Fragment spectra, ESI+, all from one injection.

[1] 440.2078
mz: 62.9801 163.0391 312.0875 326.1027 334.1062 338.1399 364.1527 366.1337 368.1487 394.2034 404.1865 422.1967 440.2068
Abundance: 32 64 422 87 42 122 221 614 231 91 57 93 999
assignment: - [C9H7O3+] [C17H14NO5+] [C18H16NO5+] - [C20H20NO4+] - [C21H20NO5+] [C21H22NO5+] - [C25H26NO4+] [C25H28NO5+] [C25H30NO6+ (precursor)]
What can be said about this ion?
Best ion formula, uncertain: C25H30NO6+. Likely class: Quinolines and derivatives. Confidence 0.63. tR 6.4 min.

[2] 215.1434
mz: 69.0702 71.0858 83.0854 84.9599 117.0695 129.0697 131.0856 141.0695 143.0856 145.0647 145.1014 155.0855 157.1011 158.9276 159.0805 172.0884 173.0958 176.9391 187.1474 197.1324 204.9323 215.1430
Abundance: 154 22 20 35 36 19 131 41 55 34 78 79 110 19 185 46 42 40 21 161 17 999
assignment: [C5H9+] [C5H11+] [C6H11+] - [C9H9+] [C10H9+] [C10H11+] [C11H9+] [C11H11+] [C10H9O+] [C11H13+] [C12H11+] [C12H13+] - [C11H11O+] [C12H12O+•] [C12H13O+] - [C14H19+] [C15H17+] - [C15H19O+ (precursor)]
What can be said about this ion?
Composition C15H19O+; not identified further. Confidence 1.00. tR 6.8 min.

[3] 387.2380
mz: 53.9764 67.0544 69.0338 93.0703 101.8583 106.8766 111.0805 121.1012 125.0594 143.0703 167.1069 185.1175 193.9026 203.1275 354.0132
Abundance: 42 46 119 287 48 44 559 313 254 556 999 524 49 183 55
assignment: - [C5H7+] [C4H5O+] [C7H9+] - - [C7H11O+] [C9H13+] [C7H9O2+] [C7H11O3+ from *C1CCC(C(C)C(=O)O)O1] [C10H15O2+] [C10H17O3+] - [C10H19O4+] -
Annotation?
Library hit: 2-[5-[2-[2-[5-(2-hydroxypropyl)oxolan-2-yl]propanoyloxy]propyl]oxolan-2-yl]propanoic acid; C20H34O7; [M+H]+; CC(O)CC1CCC(C(C)C(=O)OC(C)CC2CCC(C(C)C(=O)O)O2)O1. Compound class: Carboxylic acids and derivatives. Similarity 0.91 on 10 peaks. tR 5.9 min.

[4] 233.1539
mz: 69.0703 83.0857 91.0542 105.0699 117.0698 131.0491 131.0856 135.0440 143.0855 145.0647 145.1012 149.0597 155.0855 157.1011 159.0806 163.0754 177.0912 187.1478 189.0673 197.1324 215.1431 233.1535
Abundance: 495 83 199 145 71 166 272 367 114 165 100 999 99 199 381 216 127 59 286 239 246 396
assignment: [C5H9+] [C6H11+] [C7H7+] [C8H9+] [C9H9+] [C9H7O+] [C10H11+] [C8H7O2+] [C11H11+] [C10H9O+] [C11H13+] [C9H9O2+] [C12H11+] [C12H13+] [C11H11O+] [C10H11O2+] [C11H13O2+] [C14H19+] - [C15H17+] [C15H19O+] [C15H21O2+ (precursor)]
What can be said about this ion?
Composition C15H21O2+; not identified further. Confidence 1.00. tR 6.7 min.

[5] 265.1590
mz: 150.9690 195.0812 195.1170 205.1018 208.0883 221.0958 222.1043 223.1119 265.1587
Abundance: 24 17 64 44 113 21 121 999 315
assignment: - - [C15H15+] [C16H13+] [C15H12O+•] - [C16H14O+•] [C16H15O+] [C19H21O+ (precursor)]
Identity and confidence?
Composition C19H21O+; not identified further. Confidence 1.00. tR 6.8 min.

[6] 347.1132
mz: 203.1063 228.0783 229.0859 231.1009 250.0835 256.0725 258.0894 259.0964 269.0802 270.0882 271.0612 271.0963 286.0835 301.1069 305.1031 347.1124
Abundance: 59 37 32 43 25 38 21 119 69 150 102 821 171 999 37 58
assignment: [C13H15O2+] - - [C14H15O3+] - - - [C15H15O4+] [C16H13O4+] [C16H14O4+•] - [C16H15O4+] [C16H14O5+•] [C17H17O5+] - [C18H19O7+ (precursor)]
Annotation?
Best ion formula, uncertain: C18H19O7+. Confidence 0.85. tR 6.6 min.

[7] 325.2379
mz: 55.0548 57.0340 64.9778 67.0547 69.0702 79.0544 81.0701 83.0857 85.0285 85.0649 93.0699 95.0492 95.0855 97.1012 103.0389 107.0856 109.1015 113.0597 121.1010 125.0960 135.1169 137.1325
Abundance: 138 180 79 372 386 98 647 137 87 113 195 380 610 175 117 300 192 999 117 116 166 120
assignment: [C4H7+] [C3H5O+] - [C5H7+] [C5H9+] [C6H7+] [C6H9+] [C6H11+] [C4H5O2+] [C5H9O+] [C7H9+] [C6H7O+] [C7H11+] [C7H13+] - [C8H11+] [C8H13+] [C6H9O2+] [C9H13+] [C8H13O+] [C10H15+] [C10H17+]
What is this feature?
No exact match. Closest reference: MG 16:1 ([M+H-H2O]+ 311.2581), shifted by +13.9793 (+O -H2). 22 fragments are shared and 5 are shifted. That gives C19H33O4+. The scaffold is a hypothesis. tR 6.6 min.

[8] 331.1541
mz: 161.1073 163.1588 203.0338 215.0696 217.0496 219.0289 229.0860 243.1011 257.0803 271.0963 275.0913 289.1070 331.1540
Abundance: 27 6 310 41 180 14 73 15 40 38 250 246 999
assignment: - - [C11H7O4+] [C13H11O3+] [C12H9O4+] [C11H7O5+] [C14H13O3+] [C15H15O3+] [C15H13O4+] [C16H15O4+] [C15H15O5+] [C16H17O5+] [C19H23O5+ (precursor)]
Identity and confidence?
Ion C19H23O5+, likely [M+H]+ of C19H22O5; structure open. Likely class: Coumarins and derivatives. Confidence 1.00. tR 6.0 min.

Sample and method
Acquired on: Q Exactive
Preparation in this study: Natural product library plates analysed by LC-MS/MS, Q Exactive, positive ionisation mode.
Method: Q Exactive, positive mode
Material: natural product library plate
Title: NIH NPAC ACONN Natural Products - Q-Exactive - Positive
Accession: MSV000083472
